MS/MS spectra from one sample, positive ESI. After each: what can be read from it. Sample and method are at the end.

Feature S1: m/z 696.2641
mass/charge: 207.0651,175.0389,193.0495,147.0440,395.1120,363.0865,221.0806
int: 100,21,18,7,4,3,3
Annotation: Not annotated. Observed at 322 s.

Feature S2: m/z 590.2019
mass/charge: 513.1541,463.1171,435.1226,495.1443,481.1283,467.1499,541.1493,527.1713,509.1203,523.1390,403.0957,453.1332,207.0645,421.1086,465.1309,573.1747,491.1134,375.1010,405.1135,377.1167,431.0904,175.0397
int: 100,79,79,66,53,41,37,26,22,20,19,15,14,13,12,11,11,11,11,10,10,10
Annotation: C32H32NO10+; most likely C32H28O10 as [M+NH4]+. No structure assigned. Confidence 0.91. Observed at 323 s.
Assigned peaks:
  541.1493 C31H25O9+ (CH7NO lost)
  527.1713 C31H27O8+ (CH5NO2 lost)
  523.1390 C31H23O8+ (CH9NO2 lost)
  513.1541 C30H25O8+ (C2H7NO2 lost)
  495.1443 C30H23O7+ (C2H9NO3 lost)
  491.1134 C30H19O7+ (C2H13NO3 lost)
  481.1283 C29H21O7+
  467.1499 C29H23O6+
  453.1332 C28H21O6+
  175.0397 C10H7O3+

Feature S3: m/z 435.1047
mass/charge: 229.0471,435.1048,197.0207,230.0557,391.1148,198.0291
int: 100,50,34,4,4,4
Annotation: The ion is C22H20NaO8+. Confidence 0.96. Observed at 328 s.
Assigned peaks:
  435.1048 C22H20NaO8+ (precursor)
  229.0471 C11H10NaO4+
  197.0207 C10H6NaO3+

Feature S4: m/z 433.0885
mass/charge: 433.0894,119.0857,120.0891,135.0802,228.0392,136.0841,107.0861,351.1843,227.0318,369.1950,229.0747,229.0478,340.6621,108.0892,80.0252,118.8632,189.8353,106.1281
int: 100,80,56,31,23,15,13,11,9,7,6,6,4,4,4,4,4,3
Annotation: C22H18NaO8+; most likely C22H18O8 as [M+Na]+. No structure assigned. Confidence 0.92. Observed at 322 s.
Assigned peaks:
  433.0894 C22H18NaO8+ (precursor)
  229.0478 C11H10NaO4+
  228.0392 C11H9NaO4+•
  227.0318 C11H8NaO4+
  135.0802 C9H11O+
  119.0857 C9H11+
  107.0861 C8H11+

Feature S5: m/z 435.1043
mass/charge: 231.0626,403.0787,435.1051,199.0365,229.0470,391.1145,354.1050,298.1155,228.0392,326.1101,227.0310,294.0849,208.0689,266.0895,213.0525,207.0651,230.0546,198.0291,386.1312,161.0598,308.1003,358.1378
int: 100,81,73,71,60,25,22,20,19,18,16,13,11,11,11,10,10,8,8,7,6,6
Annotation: The ion is C22H20NaO8+. Possibly formed in the source. Confidence 0.92. Observed at 301 s.
Assigned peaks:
  435.1051 C22H20NaO8+ (precursor)
  403.0787 C21H16NaO7+ (CH4O lost)
  231.0626 C11H12NaO4+
  229.0470 C11H10NaO4+
  228.0392 C11H9NaO4+•
  213.0525 C11H10NaO3+
  207.0651 C11H11O4+
  199.0365 C10H8NaO3+
  161.0598 C10H9O2+

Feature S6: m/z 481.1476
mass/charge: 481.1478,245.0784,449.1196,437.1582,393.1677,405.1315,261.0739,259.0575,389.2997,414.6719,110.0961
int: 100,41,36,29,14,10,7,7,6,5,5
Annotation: C24H26NaO9+; most likely C24H26O9 as [M+Na]+. No structure assigned. Confidence 0.91. Observed at 326 s.
Assigned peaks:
  481.1478 C24H26NaO9+ (precursor)
  437.1582 C23H26NaO7+ (CO2 lost)
  405.1315 C22H22NaO6+ (C2H4O3 lost)
  393.1677 C22H26NaO5+ (C2O4 lost)
  261.0739 C12H14NaO5+
  259.0575 C12H12NaO5+
  245.0784 C12H14NaO4+

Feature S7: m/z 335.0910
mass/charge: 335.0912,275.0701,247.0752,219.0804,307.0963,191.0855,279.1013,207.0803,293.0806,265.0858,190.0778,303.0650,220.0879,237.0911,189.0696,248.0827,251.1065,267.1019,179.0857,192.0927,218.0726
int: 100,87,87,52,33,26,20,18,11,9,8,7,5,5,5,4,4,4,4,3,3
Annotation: The ion is C20H15O5+. Confidence 1.00. Observed at 331 s.
Assigned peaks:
  335.0912 C20H15O5+ (precursor)
  307.0963 C19H15O4+ (CO lost)
  303.0650 C19H11O4+ (CH4O lost)
  293.0806 C18H13O4+ (C2H2O lost)
  279.1013 C18H15O3+ (C2O2 lost)
  275.0701 C18H11O3+ (C2H4O2 lost)
  265.0858 C17H13O3+ (C3H2O2 lost)
  251.1065 C17H15O2+ (C3O3 lost)
  247.0752 C17H11O2+ (C3H4O3 lost)
  237.0911 C16H13O2+ (C4H2O3 lost)
  219.0804 C16H11O+
  207.0803 C15H11O+
  191.0855 C15H11+
  189.0696 C15H9+
  179.0857 C14H11+

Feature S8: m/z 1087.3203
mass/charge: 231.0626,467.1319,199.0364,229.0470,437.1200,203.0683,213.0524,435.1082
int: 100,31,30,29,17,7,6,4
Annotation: Unassigned. Observed at 317 s.

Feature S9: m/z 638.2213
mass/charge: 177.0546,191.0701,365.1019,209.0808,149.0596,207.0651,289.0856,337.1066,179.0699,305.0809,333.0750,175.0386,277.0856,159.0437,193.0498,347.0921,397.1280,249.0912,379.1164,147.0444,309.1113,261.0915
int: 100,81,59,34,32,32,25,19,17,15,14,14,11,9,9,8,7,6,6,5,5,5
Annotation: C33H36NO12+; most likely C33H32O12 as [M+NH4]+. No structure assigned. Confidence 0.91. Observed at 315 s.
Assigned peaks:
  397.1280 C22H21O7+
  365.1019 C21H17O6+
  347.0921 C21H15O5+
  305.0809 C19H13O4+
  289.0856 C19H13O3+
  277.0856 C18H13O3+
  261.0915 C18H13O2+
  249.0912 C17H13O2+
  209.0808 C11H13O4+
  207.0651 C11H11O4+
  193.0498 C10H9O4+
  191.0701 C11H11O3+
  179.0699 C10H11O3+
  177.0546 C10H9O3+
  175.0386 C10H7O3+
  159.0437 C10H7O2+
  149.0596 C9H9O2+
  147.0444 C9H7O2+

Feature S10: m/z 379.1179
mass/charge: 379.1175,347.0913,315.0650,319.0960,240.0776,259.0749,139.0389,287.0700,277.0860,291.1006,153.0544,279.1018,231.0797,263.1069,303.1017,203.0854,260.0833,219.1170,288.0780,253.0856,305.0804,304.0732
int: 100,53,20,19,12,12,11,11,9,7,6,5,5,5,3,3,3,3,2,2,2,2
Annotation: The ion is C22H19O6+. Confidence 0.99. Observed at 325 s.
Assigned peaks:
  379.1175 C22H19O6+ (precursor)
  347.0913 C21H15O5+ (CH4O lost)
  315.0650 C20H11O4+ (C2H8O2 lost)
  303.1017 C20H15O3+ (C2H4O3 lost)
  287.0700 C19H11O3+ (C3H8O3 lost)
  279.1018 C18H15O3+
  277.0860 C18H13O3+
  263.1069 C18H15O2+
  253.0856 C16H13O3+
  219.1170 C17H15+
  203.0854 C16H11+
  153.0544 C8H9O3+
  139.0389 C7H7O3+

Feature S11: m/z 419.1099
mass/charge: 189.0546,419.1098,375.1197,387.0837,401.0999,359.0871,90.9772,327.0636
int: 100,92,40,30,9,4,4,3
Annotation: C22H20NaO7+; most likely C22H20O7 as [M+Na]+. No structure assigned. Confidence 0.92. Observed at 326 s.
Assigned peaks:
  419.1098 C22H20NaO7+ (precursor)
  401.0999 C22H18NaO6+ (H2O lost)
  387.0837 C21H16NaO6+ (CH4O lost)
  189.0546 C11H9O3+

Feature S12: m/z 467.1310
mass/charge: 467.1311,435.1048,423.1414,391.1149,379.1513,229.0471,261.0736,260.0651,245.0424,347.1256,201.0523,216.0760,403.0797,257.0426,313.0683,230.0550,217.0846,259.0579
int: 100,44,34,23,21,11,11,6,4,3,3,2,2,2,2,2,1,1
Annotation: C23H24NaO9+; most likely C23H24O9 as [M+Na]+. No structure assigned. Confidence 0.97. Observed at 315 s.
Assigned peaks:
  467.1311 C23H24NaO9+ (precursor)
  435.1048 C22H20NaO8+ (CH4O lost)
  423.1414 C22H24NaO7+ (CO2 lost)
  347.1256 C20H20NaO4+
  313.0683 C15H14NaO6+
  261.0736 C12H14NaO5+
  257.0426 C12H10NaO5+
  245.0424 C11H10NaO5+
  229.0471 C11H10NaO4+
  201.0523 C10H10NaO3+

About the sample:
Species: Stachytarpheta cayennensis
MS platform: Q Exactive
Latitude and longitude as deposited: 21.62 N, 158.02 W
Method: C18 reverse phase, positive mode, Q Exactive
Material: plant
Extract: methanol-water (4:1)
Study: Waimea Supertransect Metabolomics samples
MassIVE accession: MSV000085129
